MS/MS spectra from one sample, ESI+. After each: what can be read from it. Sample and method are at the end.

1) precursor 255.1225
msms = {57.070: (27, "C4H9+"), 69.070: (30, "C5H9+"), 81.070: (23, "C6H9+"), 83.086: (27, "C6H11+"), 95.086: (25, "C7H11+"), 99.044: (38, "C5H7O2+"), 113.023: (41, "C5H5O3+"), 122.060: 40, 125.060: (78, "C7H9O2+"), 151.039: (54, "C8H7O3+"), 168.102: 22, 173.096: (90, "C12H13O+ (loss of CH6O4)"), 177.089: 32, 177.105: 27, 191.107: (100, "C12H15O2+ (loss of CH2O2 + H2O)"), 201.091: (31, "C13H13O2+ (loss of 3 H2O)"), 208.095: 26, 210.112: 50, 219.101: (59, "C13H15O3+ (loss of 2 H2O)"), 237.074: 25, 237.113: (25, "C13H17O4+ (loss of H2O)"), 255.122: (23, "C13H19O5+ precursor")}
Likely formula C13H18O5 ([M+H]+, ion C13H19O5+). RT 2.2 min.

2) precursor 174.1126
msms = {86.096: (100, "C5H12N+ (loss of C3H4O3)"), 128.107: (66, "C7H14NO+ (loss of CH2O2)"), 132.102: (25, "C6H14NO2+ (loss of C2H2O)")}
[M+H]+, C8H15NO3, CC(=O)NC(CC(C)C)C(=O)O, N-acetyl-l-leucine [level 2] The isomer N-Acetyl-D-allo-isoleucine (CCC(C)C(N=C(C)O)C(=O)O) fits about as well. (Organic acids and derivatives / Carboxylic acids and derivatives). RT 2.2 min.

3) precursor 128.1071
msms = {55.055: (5, "C4H7+ (loss of C3H7NO)"), 60.045: (4, "C2H6NO+ (loss of C5H8)"), 69.070: (16, "C5H9+ (loss of C2H5NO)"), 82.065: (10, "C5H8N+ (loss of C2H6O)"), 83.086: (7, "C6H11+ (loss of CH3NO)"), 86.096: (100, "C5H12N+ (loss of C2H2O)"), 87.100: 4, 128.107: (32, "C7H14NO+ precursor")}
Ion formula C7H14NO+; adduct and structure open. RT 2.2 min.
Candidates, with the chance of each: 3-Amino-5-methylhexanoic acid, CC(C)CC(N)CC(=O)O as [M+H-H2O]+, p=24%; 4-butylazetidin-2-one, CCCCC1CC(=O)N1 as [M+H]+, p=5%; 3-Amino-4-methylhexanoic acid, CCC(C)C(N)CC(=O)O as [M+H-H2O]+, p=4%; 4-(2-methylpropyl)azetidin-2-one, CC(C)CC1CC(=O)N1 as [M+H]+, p=3%; other, p=64%

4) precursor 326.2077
msms = {62.060: (8, "C2H8NO+"), 84.081: (37, "C5H10N+"), 86.097: (19, "C5H12N+"), 121.028: (4, "C7H5O2+"), 130.086: (6, "C6H12NO2+"), 152.107: (3, "C9H14NO+"), 197.129: (5, "C10H17N2O2+"), 263.176: (76, "C15H23N2O2+ (loss of CH5NO2)"), 264.178: 5, 265.192: (5, "C15H25N2O2+ (loss of CH3NO2)"), 282.217: (8, "C15H28N3O2+ (loss of CO2)"), 308.198: (4, "C16H26N3O3+ (loss of H2O)"), 326.208: (100, "C16H28N3O4+ precursor")}
Ion formula C16H28N3O4+; adduct and structure open. Likely class: Carboxylic acids and derivatives. RT 2.2 min.

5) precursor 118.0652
msms = {53.039: (7, "C4H5+ (loss of C4H3N)"), 72.081: 19, 91.054: (100, "C7H7+ (loss of HCN)"), 95.049: 17, 118.065: (58, "C8H8N+ precursor")}
Ion formula C8H8N+; adduct and structure open. RT 2.3 min.

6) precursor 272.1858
msms = {58.065: (82, "C3H8N+"), 81.070: (7, "C6H9+"), 84.081: (6, "C5H10N+"), 95.086: (4, "C7H11+"), 115.039: (5, "C5H7O3+"), 123.117: (21, "C9H15+"), 140.144: (8, "C9H18N+"), 169.097: 3, 272.186: (100, "C14H26NO4+ precursor")}
Likely formula C14H25NO4 ([M+H]+, ion C14H26NO4+). Likely class: Fatty Acyls. RT 2.3 min.
Candidates for C14H25NO4 [M+H]+, with the chance of each: COC(=O)CCC(=O)OC1CC(C)(C)NC(C)(C)C1, p=25%; CC1(C)CC(OC(=O)CCCC(=O)O)CC(C)(C)N1, p=23%; CC(CC(=O)OC1CC(C)(C)NC(C)(C)C1)C(=O)O, p=4%; other, p=48%

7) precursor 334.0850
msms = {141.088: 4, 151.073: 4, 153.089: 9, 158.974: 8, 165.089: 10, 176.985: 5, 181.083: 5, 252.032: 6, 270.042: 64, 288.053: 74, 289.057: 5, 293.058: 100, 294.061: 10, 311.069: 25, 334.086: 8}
Unassigned. RT 2.3 min.

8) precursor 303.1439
msms = {72.081: 15, 95.049: (17, "C6H7O+"), 102.091: 11, 113.060: (100, "C6H9O2+"), 125.060: (9, "C7H9O2+"), 139.039: (8, "C7H7O3+"), 153.055: (11, "C8H9O3+"), 161.096: (11, "C11H13O+"), 171.080: (8, "C12H11O+"), 175.075: (15, "C11H11O2+"), 179.107: (8, "C11H15O2+"), 188.071: 10, 189.091: (33, "C12H13O2+"), 191.070: (13, "C11H11O3+"), 205.100: 7, 207.102: (14, "C12H15O3+ (loss of C2H8O4)"), 217.086: (31, "C13H13O3+ (loss of CH10O4)"), 221.117: (9, "C13H17O3+ (loss of CH6O4)"), 235.097: (29, "C13H15O4+ (loss of CH8O3)"), 249.112: (11, "C14H17O4+ (loss of 3 H2O)"), 261.076: 12, 267.123: (13, "C14H19O5+ (loss of 2 H2O)")}
Likely formula C14H22O7 ([M+H]+, ion C14H23O7+). RT 2.3 min.

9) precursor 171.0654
msms = {55.055: (5, "C4H7+"), 69.070: (6, "C5H9+"), 72.044: 19, 83.049: (5, "C5H7O+ (loss of C3H4O3)"), 83.086: (9, "C6H11+ (loss of C2O4)"), 86.096: 5, 89.071: 35, 97.065: (15, "C6H9O+ (loss of C2H2O3)"), 107.086: 6, 111.044: (17, "C6H7O2+ (loss of C2H4O2)"), 111.080: 5, 112.052: 10, 125.060: (100, "C7H9O2+ (loss of CH2O2)"), 125.096: 6, 126.063: 6, 130.966: 8, 148.018: 10, 148.977: 24, 152.070: 5, 153.055: (21, "C8H9O3+ (loss of H2O)"), 153.091: 7, 171.065: (33, "C8H11O4+ precursor")}
Likely formula C8H10O4 ([M+H]+, ion C8H11O4+). RT 2.3 min.
Candidates for C8H10O4 [M+H]+, with the chance of each: Penicillic acid, C=C(C)C(=O)C(=CC(=O)O)OC, p=15%; 5-hydroxy-4-methoxy-5-prop-1-en-2-ylfuran-2-one, C=C(C)C1(O)OC(=O)C=C1OC, p=6%; other, p=79%

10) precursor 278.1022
msms = {67.054: (16, "C5H7+"), 81.070: (21, "C6H9+"), 93.070: (10, "C7H9+"), 95.086: (20, "C7H11+"), 109.101: (10, "C8H13+"), 149.024: (15, "C8H5O3+"), 203.070: (9, "C12H11O3+ (loss of C2H5NO2)"), 214.086: (14, "C13H12NO2+ (loss of CH2O2 + H2O)"), 216.102: (73, "C13H14NO2+ (loss of CH2O3)"), 217.086: (26, "C13H13O3+ (loss of CH3NO2)"), 231.066: (19, "C13H11O4+ (loss of CH5NO)"), 232.096: (18, "C13H14NO3+ (loss of CH2O2)"), 233.045: (9, "C12H9O5+ (loss of C2H7N)"), 234.113: (56, "C13H16NO3+ (loss of CO2)"), 236.089: 13, 242.081: (50, "C14H12NO3+ (loss of 2 H2O)"), 243.065: (28, "C14H11O4+ (loss of H2O + NH3)"), 259.060: 27, 260.092: (100, "C14H14NO4+ (loss of H2O)"), 261.039: 15, 261.075: 14, 278.101: (35, "C14H16NO5+ precursor")}
Ion formula C14H16NO5+; adduct and structure open. RT 2.3 min.

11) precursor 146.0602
msms = {56.965: 1, 71.049: 1, 72.081: 1, 85.029: 1, 91.054: (6, "C7H7+ (loss of C2HNO)"), 99.044: 5, 100.047: 1, 100.076: 2, 100.112: 2, 103.054: (2, "C8H7+ (loss of HNCO)"), 105.070: 2, 117.070: 3, 118.065: (12, "C8H8N+ (loss of CO)"), 119.049: (4, "C8H7O+ (loss of HCN)"), 119.068: 1, 119.086: 3, 122.019: 7, 127.039: 2, 128.049: (4, "C9H6N+ (loss of H2O)"), 128.071: 1, 129.070: 1, 146.060: (100, "C9H8NO+ precursor")}
Ion formula C9H8NO+; adduct and structure open. May be an in-source fragment. RT 2.4 min.

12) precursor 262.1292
msms = {81.070: (6, "C6H9+"), 95.049: (4, "C6H7O+"), 95.086: (5, "C7H11+"), 116.034: (6, "C4H6NO3+"), 116.071: (16, "C5H10NO2+"), 120.081: (15, "C8H10N+"), 124.076: (5, "C7H10NO+"), 142.086: (7, "C7H12NO2+"), 177.091: 9, 184.097: (10, "C9H14NO3+ (loss of C2H6O3)"), 202.108: (100, "C9H16NO4+ (loss of C2H4O2)"), 203.110: 6, 205.086: 8, 216.018: 9, 217.085: 4, 219.065: 4, 245.227: 4}
Likely formula C11H19NO6 ([M+H]+, ion C11H20NO6+). RT 2.4 min.
Candidates for C11H19NO6 [M+H]+, with the chance of each: CC(=O)OCC(C)(C)C(O)C(=O)NCCC(=O)O (in silico), p=13%; CC(=O)OC(=O)CCNC(=O)C(O)C(C)(C)CO, p=6%; other, p=81%

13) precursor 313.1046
msms = {57.070: 3, 91.054: 6, 95.086: 3, 102.055: 3, 108.056: (6, "C5H6N3+"), 120.044: (24, "C7H6NO+"), 141.066: 3, 149.023: 3, 176.057: (63, "C7H6N5O+"), 177.062: 3, 184.097: 3, 194.067: (6, "C7H8N5O2+"), 248.024: 5, 250.108: 10, 266.033: 5, 269.115: (10, "C13H13N6O+ (loss of CO2)"), 295.095: (37, "C14H11N6O2+ (loss of H2O)"), 295.129: 3, 296.098: 3, 313.105: (100, "C14H13N6O3+ precursor")}
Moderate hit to Pteroic acid, [nH]1c(N)nc(=O)c2nc(CNc3ccc(C(=O)O)cc3)cnc12; C14H12N6O3 as [M+H]+. The formula is firmer than the structure. Belongs to Pteridines and derivatives. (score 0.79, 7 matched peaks). RT 2.4 min.

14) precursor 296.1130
msms = {71.086: (7, "C5H11+"), 81.070: (9, "C6H9+"), 95.086: (8, "C7H11+"), 120.081: (11, "C8H10N+"), 150.092: (27, "C9H12NO+"), 162.103: 12, 173.096: (8, "C12H13O+"), 176.107: (12, "C11H14NO+"), 186.092: (11, "C12H12NO+"), 191.107: (10, "C12H15O2+"), 204.102: (15, "C12H14NO2+ (loss of C2H4O4)"), 219.102: (8, "C13H15O3+ (loss of CH3NO3)"), 232.097: (59, "C13H14NO3+ (loss of CH2O2 + H2O)"), 233.099: 6, 237.111: 9, 250.107: (100, "C13H16NO4+ (loss of CH2O2)"), 251.111: 9, 255.123: 9, 277.216: 8, 278.103: (7, "C14H16NO5+ (loss of H2O)"), 279.134: 7, 279.232: 7}
Likely formula C14H17NO6 ([M+H]+, ion C14H18NO6+). RT 2.4 min.

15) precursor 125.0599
msms = {65.039: (9, "C5H5+ (loss of C2H4O2)"), 67.054: (15, "C5H7+ (loss of C2H2O2)"), 69.034: (26, "C4H5O+ (loss of C3H4O)"), 69.070: (10, "C5H9+ (loss of C2O2)"), 79.018: (76, "C5H3O+ (loss of C2H6O)"), 79.054: (50, "C6H7+ (loss of CH2O2)"), 80.050: 14, 81.070: (24, "C6H9+ (loss of CO2)"), 82.041: 19, 83.049: (19, "C5H7O+ (loss of C2H2O)"), 84.960: 43, 96.044: 11, 97.029: (70, "C5H5O2+ (loss of C2H4)"), 97.065: (77, "C6H9O+ (loss of CO)"), 98.060: 10, 102.970: 12, 107.049: (13, "C7H7O+ (loss of H2O)"), 107.086: 11, 108.045: 16, 111.044: (16, "C6H7O2+ (loss of CH2)"), 120.981: 8, 125.060: (100, "C7H9O2+ precursor")}
Ion formula C7H9O2+; adduct and structure open. RT 2.4 min.

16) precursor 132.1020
msms = {86.096: (100, "C5H12N+ (loss of CH2O2)"), 105.070: 35, 132.102: (4, "C6H14NO2+ precursor")}
Likely formula C6H13NO2 ([M+H]+, ion C6H14NO2+). Likely class: Carboxylic acids and derivatives. RT 2.4 min.
Candidates for C6H13NO2 [M+H]+, with the chance of each: Leucine, CC(C)CC(N)C(=O)O, p=15%; Isoleucine, CCC(C)C(N)C(=O)O, p=4%; Norleucine, CCCCC(N)C(=O)O, p=4%; other, p=77%

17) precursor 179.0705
msms = {56.965: 7, 57.034: (10, "C3H5O+"), 79.054: (7, "C6H7+"), 91.054: (9, "C7H7+ (loss of C3H4O3)"), 95.049: (59, "C6H7O+ (loss of C4H4O2)"), 105.070: (37, "C8H9+ (loss of C2H2O3)"), 111.044: (6, "C6H7O2+ (loss of C4H4O)"), 115.047: 7, 119.049: (24, "C8H7O+ (loss of C2H4O2)"), 119.086: 6, 120.045: 21, 121.065: (14, "C8H9O+ (loss of C2H2O2)"), 133.065: (46, "C9H9O+ (loss of CH2O2)"), 133.101: 6, 135.044: (6, "C8H7O2+ (loss of C2H4O)"), 137.060: (14, "C8H9O2+ (loss of C2H2O)"), 138.091: 6, 149.060: (12, "C9H9O2+ (loss of CH2O)"), 151.076: (10, "C9H11O2+ (loss of CO)"), 160.076: 11, 161.060: (71, "C10H9O2+ (loss of H2O)"), 179.070: (100, "C10H11O3+ precursor")}
Ion formula C10H11O3+; adduct and structure open. RT 2.5 min.

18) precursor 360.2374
msms = {57.070: (3, "C4H9+"), 81.070: (6, "C6H9+"), 84.081: (4, "C5H10N+"), 86.096: (3, "C5H12N+"), 95.086: (3, "C7H11+"), 102.091: (15, "C5H12NO+"), 106.086: (7, "C4H12NO2+"), 115.039: (6, "C5H7O3+"), 116.107: (3, "C6H14NO+"), 123.117: (21, "C9H15+"), 146.118: (61, "C7H16NO2+"), 159.066: (6, "C7H11O4+"), 172.133: (3, "C9H18NO2+"), 177.089: 3, 220.118: (13, "C9H18NO5+"), 260.150: (25, "C12H22NO5+"), 261.152: 3, 319.079: 7, 319.116: 4, 360.238: (100, "C18H34NO6+ precursor")}
Likely formula C18H33NO6 ([M+H]+, ion C18H34NO6+). Likely class: Fatty Acyls. RT 2.5 min.
Candidates for C18H33NO6 [M+H]+, with the chance of each: COC(=O)CCC(=O)OCCOCCN1C(C)(C)CC(O)CC1(C)C (in silico), p=13%; COC(=O)CCC(=O)OC1CC(C)(C)N(OCC(C)(C)O)C(C)(C)C1, p=7%; other, p=80%

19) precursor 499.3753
msms = {84.081: (8, "C5H10N+"), 102.091: (67, "C5H12NO+"), 116.107: (98, "C6H14NO+"), 123.117: (14, "C9H15+"), 128.107: (4, "C7H14NO+"), 142.123: (5, "C8H16NO+"), 184.170: (10, "C11H22NO+"), 198.185: (5, "C12H24NO+"), 302.196: (9, "C15H28NO5+"), 499.374: (100, "C27H51N2O6+ precursor")}
Likely formula C27H50N2O6 ([M+H]+, ion C27H51N2O6+). RT 2.5 min.

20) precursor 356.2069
msms = {81.070: (7, "C6H9+"), 95.086: (12, "C7H11+"), 99.044: (8, "C5H7O2+"), 123.044: (9, "C7H7O2+"), 123.081: (6, "C8H11O+"), 141.055: (7, "C7H9O3+"), 141.091: (27, "C8H13O2+"), 161.060: (41, "C10H9O2+"), 163.075: (8, "C10H11O2+"), 169.049: (8, "C8H9O4+"), 177.091: (8, "C11H13O2+"), 187.096: (9, "C9H15O4+"), 201.091: 7, 219.102: 7, 229.122: (9, "C15H17O2+"), 257.117: (30, "C16H17O3+ (loss of C2H13NO3)"), 275.128: (23, "C16H19O4+ (loss of C2H11NO2)"), 293.138: (24, "C16H21O5+ (loss of C2H9NO)"), 311.149: (100, "C16H23O6+ (loss of C2H7N)"), 311.226: 8, 312.152: 10, 337.165: 9}
Likely formula C18H26O6 ([M+NH4]+, ion C18H30NO6+). RT 2.6 min.

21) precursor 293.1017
msms = {81.070: (7, "C6H9+"), 95.086: (12, "C7H11+"), 99.044: (6, "C5H7O2+"), 123.081: (10, "C8H11O+"), 131.069: 7, 161.060: (27, "C10H9O2+"), 179.070: (9, "C10H11O3+"), 191.070: (7, "C11H11O3+"), 193.139: 11, 201.091: (19, "C13H13O2+ (loss of C2H4O4)"), 215.106: (7, "C14H15O2+ (loss of CH2O4)"), 219.065: (16, "C12H11O4+ (loss of C3H6O2)"), 219.101: (14, "C13H15O3+ (loss of C2H2O3)"), 229.087: (23, "C14H13O3+ (loss of CH2O2 + H2O)"), 229.122: 18, 239.071: (7, "C15H11O3+ (loss of 3 H2O)"), 247.133: 10, 257.081: (100, "C15H13O4+ (loss of 2 H2O)"), 257.117: 20, 258.084: 9, 275.093: (38, "C15H15O5+ (loss of H2O)"), 275.128: 21}
Likely formula C15H16O6 ([M+H]+, ion C15H17O6+). RT 2.6 min.
Candidates for C15H16O6 [M+H]+, with the chance of each: Altenuene, COc1cc(O)c2c(c1)C1=CC(O)C(O)CC1(C)OC2=O, p=31%; other, p=69%

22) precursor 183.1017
msms = {55.055: (3, "C4H7+"), 81.070: (3, "C6H9+"), 93.070: (7, "C7H9+ (loss of C3H6O3)"), 95.049: (4, "C6H7O+ (loss of C4H8O2)"), 95.086: (5, "C7H11+ (loss of C3H4O3)"), 97.065: (7, "C6H9O+ (loss of C4H6O2)"), 111.044: (7, "C6H7O2+ (loss of C4H8O)"), 113.023: (4, "C5H5O3+ (loss of C5H10)"), 113.964: 8, 119.086: (4, "C9H11+ (loss of CH2O2 + H2O)"), 123.044: (13, "C7H7O2+ (loss of C3H8O)"), 123.080: (9, "C8H11O+ (loss of C2H4O2)"), 124.076: 4, 125.060: (17, "C7H9O2+ (loss of C3H6O)"), 137.096: (6, "C9H13O+ (loss of CH2O2)"), 139.075: (12, "C8H11O2+ (loss of C2H4O)"), 147.081: (3, "C10H11O+ (loss of 2 H2O)"), 165.091: (9, "C10H13O2+ (loss of H2O)"), 166.086: 4, 166.123: 3, 167.070: (7, "C9H11O3+ (loss of CH4)"), 183.102: (100, "C10H15O3+ precursor")}
Ion formula C10H15O3+; adduct and structure open. RT 2.6 min.

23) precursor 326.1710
msms = {84.044: (65, "C4H6NO+"), 101.071: (48, "C4H9N2O+"), 123.044: (20, "C7H7O2+"), 130.050: (19, "C5H8NO3+"), 152.107: (9, "C9H14NO+"), 156.102: (9, "C8H14NO2+"), 169.086: (9, "C9H13O3+"), 171.076: (9, "C7H11N2O3+"), 180.102: (14, "C10H14NO2+"), 196.061: (23, "C9H10NO4+"), 197.129: (68, "C10H17N2O2+"), 198.113: (55, "C10H16NO3+"), 217.086: (20, "C13H13O3+"), 235.097: (100, "C13H15O4+ (loss of C2H9N3O)"), 263.138: 8, 263.176: 10, 273.112: 8, 281.150: (11, "C14H21N2O4+ (loss of CH3NO)"), 291.128: 19, 308.161: (9, "C15H22N3O4+ (loss of H2O)"), 309.144: (38, "C15H21N2O5+ (loss of NH3)"), 326.172: (79, "C15H24N3O5+ precursor")}
Ion formula C15H24N3O5+; adduct and structure open. Likely class: Carboxylic acids and derivatives. RT 2.6 min.

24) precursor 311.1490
msms = {95.049: (9, "C6H7O+"), 95.086: (26, "C7H11+"), 99.044: (17, "C5H7O2+"), 123.044: (19, "C7H7O2+"), 123.081: (16, "C8H11O+"), 141.055: (23, "C7H9O3+"), 141.091: (62, "C8H13O2+"), 161.060: (100, "C10H9O2+"), 163.075: (9, "C10H11O2+"), 169.050: (16, "C8H9O4+"), 169.086: (11, "C9H13O3+"), 177.091: (10, "C11H13O2+"), 179.070: (9, "C10H11O3+"), 187.097: (19, "C9H15O4+"), 201.091: (17, "C13H13O2+"), 219.102: (12, "C13H15O3+ (loss of C3H8O3)"), 229.122: (25, "C15H17O2+ (loss of CH6O4)"), 247.133: (12, "C15H19O3+ (loss of CH2O2 + H2O)"), 257.117: (61, "C16H17O3+ (loss of 3 H2O)"), 275.128: (42, "C16H19O4+ (loss of 2 H2O)"), 293.139: (36, "C16H21O5+ (loss of H2O)"), 311.149: (61, "C16H23O6+ precursor")}
Ion formula C16H23O6+; adduct and structure open. Possibly an in-source product of scan 20. RT 2.6 min.

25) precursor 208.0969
msms = {55.055: (31, "C4H7+"), 80.050: (20, "C5H6N+"), 83.049: (17, "C5H7O+"), 84.960: 9, 101.060: (68, "C5H9O2+"), 108.044: (100, "C6H6NO+"), 120.081: (38, "C8H10N+ (loss of C3H4O3)"), 121.065: (7, "C8H9O+ (loss of C3H5NO2)"), 122.060: (34, "C7H8NO+ (loss of C4H6O2)"), 131.086: (21, "C10H11+ (loss of CH3NO3)"), 135.044: (17, "C8H7O2+ (loss of C3H7NO)"), 137.060: (8, "C8H9O2+ (loss of C3H5NO)"), 145.101: 8, 148.076: (18, "C9H10NO+ (loss of C2H4O2)"), 149.023: (8, "C8H5O3+ (loss of C3H9N)"), 149.096: (18, "C10H13O+ (loss of CHNO2)"), 150.091: (21, "C9H12NO+ (loss of C2H2O2)"), 162.091: (23, "C10H12NO+ (loss of CH2O2)"), 163.112: 7, 180.102: (63, "C10H14NO2+ (loss of CO)"), 191.107: 9, 208.096: (41, "C11H14NO3+ precursor")}
Ion formula C11H14NO3+; adduct and structure open. RT 2.6 min.

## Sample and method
Species: Alternaria
Mass spectrometer: Q Exactive
Preparation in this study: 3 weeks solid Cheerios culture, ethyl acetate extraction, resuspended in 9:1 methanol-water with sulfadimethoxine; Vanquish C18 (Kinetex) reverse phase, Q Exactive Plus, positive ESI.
Extract: ethyl acetate
Time: 3 weeks
Material: fungal culture extract
Method: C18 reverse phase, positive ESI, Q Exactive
Title: Chemical and Genetic Fungal Diversity
Keywords: LCMS, ALTERNARIA
